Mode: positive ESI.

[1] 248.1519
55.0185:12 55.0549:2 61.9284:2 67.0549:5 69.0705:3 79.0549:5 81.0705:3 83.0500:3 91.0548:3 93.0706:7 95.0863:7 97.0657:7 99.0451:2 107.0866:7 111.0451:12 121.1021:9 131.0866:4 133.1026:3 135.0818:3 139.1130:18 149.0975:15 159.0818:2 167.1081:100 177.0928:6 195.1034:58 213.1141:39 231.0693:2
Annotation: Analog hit: 4-Oxododecanedioic acid | O=C(O)CCCCCCCC(=O)CCC(=O)O | [M+NH4]+ | delta -14.0157 | -CH2. Likely C11H18O5, observed as [M+NH4]+. Most simply one CH2 fewer (demethylated form or lower homolog), position undetermined. The link is tentative. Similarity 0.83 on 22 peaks. Eluted at 4.4 min.
Assigned peaks: 213.1141: C11H17O4+ (loss of H2O + NH3); 195.1034: C11H15O3+ (loss of 2 H2O + NH3); 177.0928: C11H13O2+ (loss of H9NO3); 167.1081: C10H15O2+ (loss of CH7NO3); 159.0818: C11H11O+ (loss of H11NO4); 149.0975: C10H13O+ (loss of CH9NO4); 139.1130: C9H15O+ (loss of C2H7NO4); 135.0818: C9H11O+ (loss of C2H11NO4); 133.1026: C10H13+ (loss of CH9NO5); 131.0866: C10H11+ (loss of CH11NO5); 121.1021: C9H13+ (loss of C2H9NO5); 111.0451: C6H7O2+ (loss of C5H15NO3); 107.0866: C8H11+ (loss of C3H11NO5); 99.0451: C5H7O2+ (loss of C6H15NO3); 97.0657: C6H9O+ (loss of C5H13NO4); 95.0863: C7H11+ (loss of C4H11NO5); 93.0706: C7H9+ (loss of C4H13NO5); 91.0548: C7H7+ (loss of C4H15NO5); 83.0500: C5H7O+ (loss of C6H15NO4); 81.0705: C6H9+ (loss of C5H13NO5); 79.0549: C6H7+ (loss of C5H15NO5); 69.0705: C5H9+ (loss of C6H13NO5)

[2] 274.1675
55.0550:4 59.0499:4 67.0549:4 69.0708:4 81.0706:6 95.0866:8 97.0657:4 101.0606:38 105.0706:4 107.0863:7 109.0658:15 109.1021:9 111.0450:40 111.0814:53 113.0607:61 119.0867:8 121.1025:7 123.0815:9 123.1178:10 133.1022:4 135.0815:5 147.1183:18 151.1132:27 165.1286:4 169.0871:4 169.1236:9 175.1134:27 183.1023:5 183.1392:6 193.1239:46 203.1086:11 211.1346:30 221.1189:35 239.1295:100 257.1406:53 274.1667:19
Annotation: C13H24NO5+; most likely C13H20O5 as [M+NH4]+. No structure assigned. Eluted at 4.6 min.
Assigned peaks: 274.1667: precursor; 257.1406: C13H21O5+ (loss of NH3); 239.1295: C13H19O4+ (loss of H2O + NH3); 221.1189: C13H17O3+ (loss of 2 H2O + NH3); 211.1346: C12H19O3+ (loss of CH5NO2); 203.1086: C13H15O2+ (loss of H9NO3); 193.1239: C12H17O2+ (loss of CH7NO3); 183.1392: C11H19O2+ (loss of C2H5NO3); 183.1023: C10H15O3+ (loss of C3H9NO2); 175.1134: C12H15O+ (loss of CH9NO4); 169.1236: C10H17O2+ (loss of C3H7NO3); 169.0871: C9H13O3+ (loss of C4H11NO2); 151.1132: C10H15O+ (loss of C3H9NO4); 147.1183: C11H15+ (loss of C2H9NO5); 135.0815: C9H11O+ (loss of C4H13NO4); 123.1178: C9H15+ (loss of C4H9NO5); 123.0815: C8H11O+ (loss of C5H13NO4); 121.1025: C9H13+ (loss of C4H11NO5); 119.0867: C9H11+ (loss of C4H13NO5); 113.0607: C6H9O2+ (loss of C7H15NO3); 111.0814: C7H11O+ (loss of C6H13NO4); 111.0450: C6H7O2+ (loss of C7H17NO3); 109.1021: C8H13+ (loss of C5H11NO5); 109.0658: C7H9O+ (loss of C6H15NO4); 107.0863: C8H11+ (loss of C5H13NO5); 101.0606: C5H9O2+ (loss of C8H15NO3); 97.0657: C6H9O+ (loss of C7H15NO4); 95.0866: C7H11+ (loss of C6H13NO5); 81.0706: C6H9+ (loss of C7H15NO5); 59.0499: C3H7O+
Chance of each structure for C13H20O5 [M+NH4]+: CC1CC(C)(C2OC(=O)C(C)C(O)C2C)OC1=O (0.37); CC(=O)C1(C)CC2(O)CC(C)(C(C)=O)OC2(C)O1 (0.08); none of these (0.55)

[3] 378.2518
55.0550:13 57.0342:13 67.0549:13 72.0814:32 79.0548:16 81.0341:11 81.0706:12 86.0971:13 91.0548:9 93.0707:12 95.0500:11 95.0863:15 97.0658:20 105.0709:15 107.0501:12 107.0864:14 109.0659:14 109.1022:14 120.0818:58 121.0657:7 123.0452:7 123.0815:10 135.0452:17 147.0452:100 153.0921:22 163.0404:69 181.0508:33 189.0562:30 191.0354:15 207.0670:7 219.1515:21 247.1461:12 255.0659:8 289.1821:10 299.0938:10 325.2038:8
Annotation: Composition C18H36NO7+; not identified further. Eluted at 4.5 min.
Assigned peaks: 325.2038: C18H29O5+ (loss of 2 H2O + NH3); 289.1821: C18H25O3+ (loss of H11NO4); 207.0670: C11H11O4+ (loss of C7H25NO3); 189.0562: C11H9O3+ (loss of C7H27NO4); 181.0508: C9H9O4+ (loss of C9H27NO3); 163.0404: C9H7O3+; 153.0921: C9H13O2+; 147.0452: C9H7O2+; 135.0452: C8H7O2+; 123.0815: C8H11O+; 123.0452: C7H7O2+; 121.0657: C8H9O+; 109.1022: C8H13+; 109.0659: C7H9O+; 107.0864: C8H11+; 107.0501: C7H7O+; 105.0709: C8H9+; 97.0658: C6H9O+; 95.0863: C7H11+; 95.0500: C6H7O+; 93.0707: C7H9+; 91.0548: C7H7+; 81.0706: C6H9+; 81.0341: C5H5O+; 79.0548: C6H7+; 67.0549: C5H7+; 57.0342: C3H5O+; 55.0550: C4H7+

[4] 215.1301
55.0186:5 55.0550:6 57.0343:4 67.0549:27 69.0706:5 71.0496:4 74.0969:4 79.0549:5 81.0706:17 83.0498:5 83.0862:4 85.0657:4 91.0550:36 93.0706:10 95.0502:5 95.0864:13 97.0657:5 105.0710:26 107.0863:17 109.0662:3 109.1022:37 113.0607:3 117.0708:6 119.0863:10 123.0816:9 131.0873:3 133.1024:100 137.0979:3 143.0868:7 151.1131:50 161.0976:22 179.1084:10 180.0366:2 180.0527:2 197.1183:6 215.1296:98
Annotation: Composition C11H19O4+; not identified further. Eluted at 4.3 min.
Assigned peaks: 215.1296: precursor; 197.1183: C11H17O3+ (loss of H2O); 179.1084: C11H15O2+ (loss of 2 H2O); 161.0976: C11H13O+ (loss of 3 H2O); 151.1131: C10H15O+ (loss of CH2O2 + H2O); 143.0868: C11H11+ (loss of H8O4); 133.1024: C10H13+ (loss of CH6O4); 123.0816: C8H11O+ (loss of C3H8O3); 119.0863: C9H11+ (loss of C2H8O4); 117.0708: C9H9+ (loss of C2H10O4); 109.1022: C8H13+ (loss of C3H6O4); 107.0863: C8H11+ (loss of C3H8O4); 105.0710: C8H9+ (loss of C3H10O4); 97.0657: C6H9O+ (loss of C5H10O3); 95.0864: C7H11+ (loss of C4H8O4); 95.0502: C6H7O+ (loss of C5H12O3); 93.0706: C7H9+ (loss of C4H10O4); 91.0550: C7H7+ (loss of C4H12O4); 83.0498: C5H7O+ (loss of C6H12O3); 81.0706: C6H9+ (loss of C5H10O4); 79.0549: C6H7+ (loss of C5H12O4); 69.0706: C5H9+ (loss of C6H10O4); 67.0549: C5H7+ (loss of C6H12O4); 57.0343: C3H5O+ (loss of C8H14O3); 55.0550: C4H7+ (loss of C7H12O4); 55.0186: C3H3O+ (loss of C8H16O3)

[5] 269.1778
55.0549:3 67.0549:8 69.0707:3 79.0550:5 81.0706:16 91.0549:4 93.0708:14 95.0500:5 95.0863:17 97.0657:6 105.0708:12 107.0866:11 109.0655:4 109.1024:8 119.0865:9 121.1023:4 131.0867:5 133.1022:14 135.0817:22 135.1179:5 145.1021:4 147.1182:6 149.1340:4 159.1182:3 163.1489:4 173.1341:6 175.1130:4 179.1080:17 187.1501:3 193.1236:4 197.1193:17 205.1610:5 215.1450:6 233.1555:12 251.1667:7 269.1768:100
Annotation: C15H25O4+; most likely C15H24O4 as [M+H]+. No structure assigned. Eluted at 4.2 min.
Assigned peaks: 269.1768: precursor; 251.1667: C15H23O3+ (loss of H2O); 233.1555: C15H21O2+ (loss of 2 H2O); 215.1450: C15H19O+ (loss of 3 H2O); 205.1610: C14H21O+ (loss of CH2O2 + H2O); 197.1193: C11H17O3+ (loss of C4H8O); 193.1236: C12H17O2+ (loss of C3H8O2); 187.1501: C14H19+ (loss of CH6O4); 179.1080: C11H15O2+ (loss of C4H10O2); 175.1130: C12H15O+ (loss of C3H10O3); 173.1341: C13H17+ (loss of C2H8O4); 163.1489: C12H19+ (loss of C3H6O4); 159.1182: C12H15+ (loss of C3H10O4); 149.1340: C11H17+ (loss of C4H8O4); 147.1182: C11H15+ (loss of C4H10O4); 145.1021: C11H13+ (loss of C4H12O4); 135.1179: C10H15+ (loss of C5H10O4); 135.0817: C9H11O+ (loss of C6H14O3); 133.1022: C10H13+ (loss of C5H12O4); 131.0867: C10H11+ (loss of C5H14O4); 121.1023: C9H13+ (loss of C6H12O4); 119.0865: C9H11+ (loss of C6H14O4); 109.1024: C8H13+ (loss of C7H12O4); 109.0655: C7H9O+ (loss of C8H16O3); 107.0866: C8H11+ (loss of C7H14O4); 105.0708: C8H9+ (loss of C7H16O4); 97.0657: C6H9O+ (loss of C9H16O3); 95.0863: C7H11+ (loss of C8H14O4); 95.0500: C6H7O+ (loss of C9H18O3); 93.0708: C7H9+ (loss of C8H16O4); 91.0549: C7H7+ (loss of C8H18O4); 81.0706: C6H9+ (loss of C9H16O4); 79.0550: C6H7+ (loss of C9H18O4); 69.0707: C5H9+; 67.0549: C5H7+; 55.0549: C4H7+

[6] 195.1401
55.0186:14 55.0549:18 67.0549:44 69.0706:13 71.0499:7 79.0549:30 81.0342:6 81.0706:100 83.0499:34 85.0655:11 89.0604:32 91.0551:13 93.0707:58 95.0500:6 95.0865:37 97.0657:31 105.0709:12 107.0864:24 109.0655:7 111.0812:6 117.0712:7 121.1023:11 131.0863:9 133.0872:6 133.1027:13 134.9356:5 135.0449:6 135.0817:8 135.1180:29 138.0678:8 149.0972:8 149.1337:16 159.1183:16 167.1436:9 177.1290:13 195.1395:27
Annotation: Composition C12H19O2+; not identified further. Eluted at 4.2 min.
Assigned peaks: 195.1395: precursor; 177.1290: C12H17O+ (loss of H2O); 167.1436: C11H19O+ (loss of CO); 159.1183: C12H15+ (loss of 2 H2O); 149.1337: C11H17+ (loss of CH2O2); 149.0972: C10H13O+ (loss of C2H6O); 135.1180: C10H15+ (loss of C2H4O2); 135.0817: C9H11O+ (loss of C3H8O); 133.1027: C10H13+ (loss of C2H6O2); 131.0863: C10H11+ (loss of C2H8O2); 121.1023: C9H13+ (loss of C3H6O2); 117.0712: C9H9+ (loss of C3H10O2); 111.0812: C7H11O+ (loss of C5H8O); 109.0655: C7H9O+ (loss of C5H10O); 107.0864: C8H11+ (loss of C4H8O2); 105.0709: C8H9+ (loss of C4H10O2); 97.0657: C6H9O+ (loss of C6H10O); 95.0865: C7H11+ (loss of C5H8O2); 95.0500: C6H7O+ (loss of C6H12O); 93.0707: C7H9+ (loss of C5H10O2); 91.0551: C7H7+ (loss of C5H12O2); 85.0655: C5H9O+ (loss of C7H10O); 83.0499: C5H7O+ (loss of C7H12O); 81.0706: C6H9+ (loss of C6H10O2); 81.0342: C5H5O+ (loss of C7H14O); 79.0549: C6H7+ (loss of C6H12O2); 71.0499: C4H7O+ (loss of C8H12O); 69.0706: C5H9+ (loss of C7H10O2); 67.0549: C5H7+ (loss of C7H12O2); 55.0549: C4H7+ (loss of C8H12O2); 55.0186: C3H3O+ (loss of C9H16O)

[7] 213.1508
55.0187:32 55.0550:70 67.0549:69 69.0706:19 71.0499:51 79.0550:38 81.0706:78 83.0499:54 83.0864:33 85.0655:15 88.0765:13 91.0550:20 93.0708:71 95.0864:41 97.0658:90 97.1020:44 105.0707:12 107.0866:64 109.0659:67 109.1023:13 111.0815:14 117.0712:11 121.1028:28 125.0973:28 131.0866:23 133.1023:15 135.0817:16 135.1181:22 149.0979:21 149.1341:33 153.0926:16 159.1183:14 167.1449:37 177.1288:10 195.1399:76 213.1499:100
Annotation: Composition C12H21O3+; not identified further. Eluted at 4.2 min.
Assigned peaks: 213.1499: precursor; 195.1399: C12H19O2+ (loss of H2O); 177.1288: C12H17O+ (loss of 2 H2O); 167.1449: C11H19O+ (loss of CH2O2); 159.1183: C12H15+ (loss of 3 H2O); 153.0926: C9H13O2+ (loss of C3H8O); 149.1341: C11H17+ (loss of CH2O2 + H2O); 149.0979: C10H13O+ (loss of C2H8O2); 135.1181: C10H15+ (loss of C2H6O3); 135.0817: C9H11O+ (loss of C3H10O2); 133.1023: C10H13+ (loss of C2H8O3); 131.0866: C10H11+ (loss of C2H10O3); 125.0973: C8H13O+ (loss of C4H8O2); 121.1028: C9H13+ (loss of C3H8O3); 117.0712: C9H9+ (loss of C3H12O3); 111.0815: C7H11O+ (loss of C5H10O2); 109.1023: C8H13+ (loss of C4H8O3); 109.0659: C7H9O+ (loss of C5H12O2); 107.0866: C8H11+ (loss of C4H10O3); 105.0707: C8H9+ (loss of C4H12O3); 97.1020: C7H13+ (loss of C5H8O3); 97.0658: C6H9O+ (loss of C6H12O2); 95.0864: C7H11+ (loss of C5H10O3); 93.0708: C7H9+ (loss of C5H12O3); 91.0550: C7H7+ (loss of C5H14O3); 85.0655: C5H9O+ (loss of C7H12O2); 83.0864: C6H11+ (loss of C6H10O3); 83.0499: C5H7O+ (loss of C7H14O2); 81.0706: C6H9+ (loss of C6H12O3); 79.0550: C6H7+ (loss of C6H14O3); 71.0499: C4H7O+ (loss of C8H14O2); 69.0706: C5H9+ (loss of C7H12O3); 67.0549: C5H7+ (loss of C7H14O3); 55.0550: C4H7+ (loss of C8H14O3); 55.0187: C3H3O+ (loss of C9H18O2)

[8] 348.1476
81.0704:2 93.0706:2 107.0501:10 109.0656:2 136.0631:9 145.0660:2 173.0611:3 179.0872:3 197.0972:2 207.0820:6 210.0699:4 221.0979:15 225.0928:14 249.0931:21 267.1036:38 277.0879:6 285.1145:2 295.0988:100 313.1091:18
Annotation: C18H22NO6+; most likely C18H18O6 as [M+NH4]+. No structure assigned. Eluted at 4.6 min.
Assigned peaks: 313.1091: C18H17O5+ (loss of H2O + NH3); 295.0988: C18H15O4+ (loss of 2 H2O + NH3); 277.0879: C18H13O3+ (loss of H9NO3); 267.1036: C17H15O3+ (loss of CH7NO3); 249.0931: C17H13O2+ (loss of CH9NO4); 225.0928: C15H13O2+ (loss of C3H9NO4); 221.0979: C16H13O+ (loss of C2H9NO5); 207.0820: C15H11O+ (loss of C3H11NO5); 107.0501: C7H7O+
Chance of each structure for C18H18O6 [M+NH4]+: O=C(O)CCc1ccc(O)c(-c2cc(CCC(=O)O)ccc2O)c1 (0.09); 2,2-bis(3-hydroxyphenyl)hexanedioic acid, O=C(O)CCCC(C(=O)O)(c1cccc(O)c1)c1cccc(O)c1 (0.04); O=C(O)CCc1cccc(O)c1-c1c(O)cccc1CCC(=O)O (in silico) (0.03); none of these (0.84)

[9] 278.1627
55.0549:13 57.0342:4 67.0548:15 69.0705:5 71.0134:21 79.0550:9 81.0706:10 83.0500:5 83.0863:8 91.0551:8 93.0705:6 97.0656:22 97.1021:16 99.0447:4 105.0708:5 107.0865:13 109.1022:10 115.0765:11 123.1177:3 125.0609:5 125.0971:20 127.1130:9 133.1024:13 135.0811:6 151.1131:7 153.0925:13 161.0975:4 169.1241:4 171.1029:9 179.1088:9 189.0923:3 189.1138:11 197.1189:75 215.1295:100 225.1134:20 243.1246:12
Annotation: C12H24NO6+; most likely C12H20O6 as [M+NH4]+. No structure assigned. Eluted at 4.4 min.
Assigned peaks: 243.1246: C12H19O5+ (loss of H2O + NH3); 225.1134: C12H17O4+ (loss of 2 H2O + NH3); 215.1295: C11H19O4+ (loss of CH5NO2); 197.1189: C11H17O3+ (loss of CH7NO3); 189.1138: C9H17O4+ (loss of C3H7NO2); 179.1088: C11H15O2+ (loss of CH9NO4); 171.1029: C9H15O3+ (loss of C3H9NO3); 169.1241: C10H17O2+ (loss of C2H7NO4); 161.0975: C11H13O+ (loss of CH11NO5); 153.0925: C9H13O2+ (loss of C3H11NO4); 151.1131: C10H15O+ (loss of C2H9NO5); 135.0811: C9H11O+ (loss of C3H13NO5); 133.1024: C10H13+ (loss of C2H11NO6); 127.1130: C8H15O+ (loss of C4H9NO5); 125.0971: C8H13O+ (loss of C4H11NO5); 125.0609: C7H9O2+ (loss of C5H15NO4); 115.0765: C6H11O2+ (loss of C6H13NO4); 109.1022: C8H13+ (loss of C4H11NO6); 107.0865: C8H11+ (loss of C4H13NO6); 105.0708: C8H9+ (loss of C4H15NO6); 97.1021: C7H13+ (loss of C5H11NO6); 97.0656: C6H9O+ (loss of C6H15NO5); 93.0705: C7H9+ (loss of C5H15NO6); 91.0551: C7H7+ (loss of C5H17NO6); 83.0863: C6H11+ (loss of C6H13NO6); 83.0500: C5H7O+ (loss of C7H17NO5); 81.0706: C6H9+ (loss of C6H15NO6); 79.0550: C6H7+ (loss of C6H17NO6); 71.0134: C3H3O2+; 69.0705: C5H9+; 67.0548: C5H7+; 57.0342: C3H5O+; 55.0549: C4H7+
Chance of each structure for C12H20O6 [M+NH4]+: O=C(O)CCCCCCCC(=O)CC(O)C(=O)O (in silico) (0.13); 8-[(2S,4S)-2,4-dihydroxy-3-oxooxolan-2-yl]octanoic acid, O=C(O)CCCCCCCC1(O)OCC(O)C1=O (0.09); none of these (0.78)

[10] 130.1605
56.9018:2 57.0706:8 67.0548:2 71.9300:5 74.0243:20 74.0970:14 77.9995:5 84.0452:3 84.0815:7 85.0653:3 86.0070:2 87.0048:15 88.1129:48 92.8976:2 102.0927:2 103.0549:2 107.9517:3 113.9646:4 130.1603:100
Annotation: Composition C8H20N+; not identified further. Eluted at 4.3 min.
Assigned peaks: 130.1603: precursor; 88.1129: C5H14N+ (loss of C3H6); 74.0970: C4H12N+ (loss of C4H8); 57.0706: C4H9+ (loss of C4H11N)

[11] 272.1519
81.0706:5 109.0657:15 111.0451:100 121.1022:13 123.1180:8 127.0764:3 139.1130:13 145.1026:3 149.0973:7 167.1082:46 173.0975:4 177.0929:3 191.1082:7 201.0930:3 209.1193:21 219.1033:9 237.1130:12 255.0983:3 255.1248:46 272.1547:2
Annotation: C13H22NO5+; most likely C13H18O5 as [M+NH4]+. No structure assigned. Eluted at 4.5 min.
Assigned peaks: 255.1248: C13H19O5+ (loss of NH3); 237.1130: C13H17O4+ (loss of H2O + NH3); 219.1033: C13H15O3+ (loss of 2 H2O + NH3); 209.1193: C12H17O3+ (loss of CH5NO2); 191.1082: C12H15O2+ (loss of CH7NO3); 167.1082: C10H15O2+ (loss of C3H7NO3); 149.0973: C10H13O+ (loss of C3H9NO4); 139.1130: C9H15O+ (loss of C4H7NO4); 123.1180: C9H15+ (loss of C4H7NO5); 121.1022: C9H13+ (loss of C4H9NO5); 111.0451: C6H7O2+ (loss of C7H15NO3); 109.0657: C7H9O+ (loss of C6H13NO4); 81.0706: C6H9+ (loss of C7H13NO5)

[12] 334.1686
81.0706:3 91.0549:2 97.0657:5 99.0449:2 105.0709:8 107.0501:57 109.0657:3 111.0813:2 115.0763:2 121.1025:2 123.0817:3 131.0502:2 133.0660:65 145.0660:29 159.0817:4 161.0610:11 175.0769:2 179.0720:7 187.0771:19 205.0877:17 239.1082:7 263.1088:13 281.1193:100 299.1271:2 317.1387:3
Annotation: C18H24NO5+; most likely C18H20O5 as [M+NH4]+. No structure assigned. Eluted at 4.5 min.
Assigned peaks: 281.1193: C18H17O3+ (loss of 2 H2O + NH3); 263.1088: C18H15O2+ (loss of H9NO3); 239.1082: C16H15O2+ (loss of C2H9NO3); 205.0877: C12H13O3+ (loss of C6H11NO2); 187.0771: C12H11O2+ (loss of C6H13NO3); 179.0720: C10H11O3+ (loss of C8H13NO2); 161.0610: C10H9O2+ (loss of C8H15NO3); 159.0817: C11H11O+ (loss of C7H13NO4); 145.0660: C10H9O+ (loss of C8H15NO4); 133.0660: C9H9O+; 107.0501: C7H7O+; 105.0709: C8H9+; 97.0657: C6H9O+

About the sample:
Organism: Mus musculus
MS platform: Q Exactive
Dataset: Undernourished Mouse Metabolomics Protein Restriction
